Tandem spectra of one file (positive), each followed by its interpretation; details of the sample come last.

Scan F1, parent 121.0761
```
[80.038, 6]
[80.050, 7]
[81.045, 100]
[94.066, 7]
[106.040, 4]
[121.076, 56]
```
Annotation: Composition C7H9N2+; not identified further. (p = 0.97). Eluted at 18.5 min.

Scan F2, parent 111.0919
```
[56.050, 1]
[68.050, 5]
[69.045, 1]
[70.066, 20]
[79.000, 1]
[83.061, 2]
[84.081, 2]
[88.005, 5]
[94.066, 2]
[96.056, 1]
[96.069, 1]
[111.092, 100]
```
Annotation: Composition C6H11N2+; not identified further. (p = 1.00). Eluted at 18.5 min.

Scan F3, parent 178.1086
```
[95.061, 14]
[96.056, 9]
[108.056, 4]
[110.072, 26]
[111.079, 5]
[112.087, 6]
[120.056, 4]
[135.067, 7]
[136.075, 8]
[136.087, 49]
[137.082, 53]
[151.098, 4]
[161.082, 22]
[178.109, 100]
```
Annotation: Composition C8H12N5+; not identified further. (p = 1.00). Eluted at 18.5 min.

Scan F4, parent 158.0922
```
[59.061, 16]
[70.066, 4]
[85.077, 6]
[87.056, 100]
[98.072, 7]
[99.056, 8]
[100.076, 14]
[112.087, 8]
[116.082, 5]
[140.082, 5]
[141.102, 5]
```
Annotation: Composition C6H12N3O2+; not identified further. (p = 0.99). Eluted at 18.5 min.

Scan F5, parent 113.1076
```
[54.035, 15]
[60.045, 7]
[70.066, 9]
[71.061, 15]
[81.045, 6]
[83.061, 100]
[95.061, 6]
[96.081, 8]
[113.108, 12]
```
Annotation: Composition C6H13N2+; not identified further. (p = 1.00). Eluted at 18.6 min.

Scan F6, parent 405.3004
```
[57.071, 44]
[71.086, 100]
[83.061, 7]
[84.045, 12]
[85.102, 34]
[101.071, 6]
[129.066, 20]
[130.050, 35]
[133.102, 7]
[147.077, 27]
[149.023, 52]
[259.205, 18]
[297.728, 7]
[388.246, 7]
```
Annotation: Composition C25H41O4+; not identified further. (p = 0.91). Eluted at 18.6 min.
Ranked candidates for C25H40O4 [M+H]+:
  0.16 CC(C)CCCCCCOC(=O)c1ccccc1C(=O)OCCCCCC(C)C
  0.05 2-O-(6-methylheptyl) 1-O-nonyl benzene-1,2-dicarboxylate, CCCCCCCCCOC(=O)c1ccccc1C(=O)OCCCCCC(C)C
  0.03 2-(14-methylhexadecoxycarbonyl)benzoic acid, CCC(C)CCCCCCCCCCCCCOC(=O)c1ccccc1C(=O)O
  0.03 2-(15-methylhexadecoxycarbonyl)benzoic acid, CC(C)CCCCCCCCCCCCCCOC(=O)c1ccccc1C(=O)O
  0.73 none of these

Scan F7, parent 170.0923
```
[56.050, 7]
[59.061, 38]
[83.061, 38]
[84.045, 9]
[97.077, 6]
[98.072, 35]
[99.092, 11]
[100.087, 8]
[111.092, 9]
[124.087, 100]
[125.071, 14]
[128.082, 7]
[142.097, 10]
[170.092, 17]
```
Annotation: Composition C7H12N3O2+; not identified further. (p = 1.00). Eluted at 18.7 min.

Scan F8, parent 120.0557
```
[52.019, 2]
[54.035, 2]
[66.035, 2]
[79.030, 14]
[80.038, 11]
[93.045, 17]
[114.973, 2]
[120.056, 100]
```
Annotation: Composition C6H6N3+; not identified further. (p = 1.00). Eluted at 18.7 min.

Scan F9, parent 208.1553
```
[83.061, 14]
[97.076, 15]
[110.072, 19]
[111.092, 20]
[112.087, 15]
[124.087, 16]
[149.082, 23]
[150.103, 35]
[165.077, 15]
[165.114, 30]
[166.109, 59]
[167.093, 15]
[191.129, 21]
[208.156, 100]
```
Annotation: Composition C10H18N5+; not identified further. (p = 0.92). Eluted at 18.7 min.

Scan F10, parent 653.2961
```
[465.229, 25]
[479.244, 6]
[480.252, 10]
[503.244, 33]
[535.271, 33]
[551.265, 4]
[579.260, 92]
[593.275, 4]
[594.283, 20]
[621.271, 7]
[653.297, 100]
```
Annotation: C37H41N4O7+; most likely C37H40N4O7 as [M+H]+. No structure assigned. (p = 0.96). Eluted at 18.7 min.
Ranked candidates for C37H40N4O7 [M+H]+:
  0.30 C=Cc1c(C)c2cc3nc(c4c5nc(cc6[nH]c(cc1[nH]2)c(C)c6CC)C(C)=C5C(=O)OC4(OC)C(=O)OC)C(CCC(=O)OC)C3C
  0.24 C=Cc1c2[nH]c(c1C)C=C1N=C(C(=C(O)C(=O)OC)C3=NC(=CC4=NC(=C2)C(C)=C4CC)C(C)=C3C(=O)OC)C(CCC(=O)OC)C1C
  0.03 CCC1=C(C=O)c2cc3[nH]c(cc4nc(c5c6[nH]c(cc1n2)c(C)c6C(=O)C5(OC)C(=O)OC)C(CCC(=O)OC)C4C)c(C)c3CC (in silico)
  0.43 none of these

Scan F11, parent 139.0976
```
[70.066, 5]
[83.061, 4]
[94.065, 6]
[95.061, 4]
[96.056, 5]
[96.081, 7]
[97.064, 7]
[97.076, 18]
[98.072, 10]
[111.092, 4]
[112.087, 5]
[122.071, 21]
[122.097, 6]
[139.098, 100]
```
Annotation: Composition C6H11N4+; not identified further. (p = 1.00). Eluted at 18.7 min.

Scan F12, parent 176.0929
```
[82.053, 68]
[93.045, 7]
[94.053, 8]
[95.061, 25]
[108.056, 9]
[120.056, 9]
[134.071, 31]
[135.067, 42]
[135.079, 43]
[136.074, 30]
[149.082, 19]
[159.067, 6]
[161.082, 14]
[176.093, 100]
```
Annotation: Composition C8H10N5+; not identified further. (p = 0.99). Eluted at 18.8 min.

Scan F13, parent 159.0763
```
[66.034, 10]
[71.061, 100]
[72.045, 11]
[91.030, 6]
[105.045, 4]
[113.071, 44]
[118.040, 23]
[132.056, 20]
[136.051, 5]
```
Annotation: Unassigned. Eluted at 18.8 min.

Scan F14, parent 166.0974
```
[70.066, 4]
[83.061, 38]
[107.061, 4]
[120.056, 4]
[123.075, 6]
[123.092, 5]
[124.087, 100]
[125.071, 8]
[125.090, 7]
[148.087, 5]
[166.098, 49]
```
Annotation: C8H12N3O+; most likely C8H11N3O as [M+H]+. No structure assigned. (p = 0.95). Eluted at 18.8 min.
Ranked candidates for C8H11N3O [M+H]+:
  0.07 N-(2,5-dimethylpyrimidin-4-yl)acetamide, CC(=O)Nc1nc(C)ncc1C (in silico)
  0.04 CC(=O)Nc1cnc(C)nc1C (in silico)
  0.89 none of these

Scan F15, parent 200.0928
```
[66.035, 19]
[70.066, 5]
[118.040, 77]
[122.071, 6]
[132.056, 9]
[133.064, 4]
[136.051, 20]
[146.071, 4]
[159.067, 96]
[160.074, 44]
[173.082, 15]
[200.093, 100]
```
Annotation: Composition C10H10N5+; not identified further. (p = 0.99). Eluted at 18.8 min.

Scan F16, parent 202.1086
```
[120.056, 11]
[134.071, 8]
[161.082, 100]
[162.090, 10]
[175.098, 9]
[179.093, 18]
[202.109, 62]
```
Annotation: Composition C10H12N5+; not identified further. (p = 0.99). Eluted at 18.8 min.

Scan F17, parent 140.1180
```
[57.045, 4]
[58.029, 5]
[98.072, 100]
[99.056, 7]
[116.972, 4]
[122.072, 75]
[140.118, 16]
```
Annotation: Composition C7H14N3+; not identified further. (p = 1.00). Eluted at 18.8 min.

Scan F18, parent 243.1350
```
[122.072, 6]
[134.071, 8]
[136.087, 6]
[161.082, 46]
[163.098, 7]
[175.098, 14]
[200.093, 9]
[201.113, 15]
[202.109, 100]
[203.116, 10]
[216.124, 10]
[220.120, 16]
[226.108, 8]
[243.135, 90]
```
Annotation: Composition C12H15N6+; not identified further. Another ion of the same compound would help confirm this. (p = 0.97). Eluted at 18.8 min.

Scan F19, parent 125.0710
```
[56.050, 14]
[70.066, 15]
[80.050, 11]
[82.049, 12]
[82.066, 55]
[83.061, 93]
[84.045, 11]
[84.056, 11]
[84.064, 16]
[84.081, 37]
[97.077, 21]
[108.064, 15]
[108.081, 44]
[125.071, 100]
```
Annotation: Composition C6H9N2O+; not identified further. (p = 0.98). Eluted at 18.9 min.

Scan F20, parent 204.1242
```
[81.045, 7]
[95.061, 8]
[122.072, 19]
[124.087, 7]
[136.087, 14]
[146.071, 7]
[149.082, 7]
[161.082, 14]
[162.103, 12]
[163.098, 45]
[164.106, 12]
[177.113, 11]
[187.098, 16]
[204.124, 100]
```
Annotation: Composition C10H14N5+; not identified further. (p = 1.00). Eluted at 18.9 min.

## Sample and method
Source: Spodoptera frugiperda fed on Gossypium (cotton)
Mass spectrometer: Q Exactive
Preparation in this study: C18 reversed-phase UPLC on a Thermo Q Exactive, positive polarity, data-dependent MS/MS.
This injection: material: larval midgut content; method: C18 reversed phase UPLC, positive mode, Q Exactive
Study: Massive Cotton pos gutcontent faeces
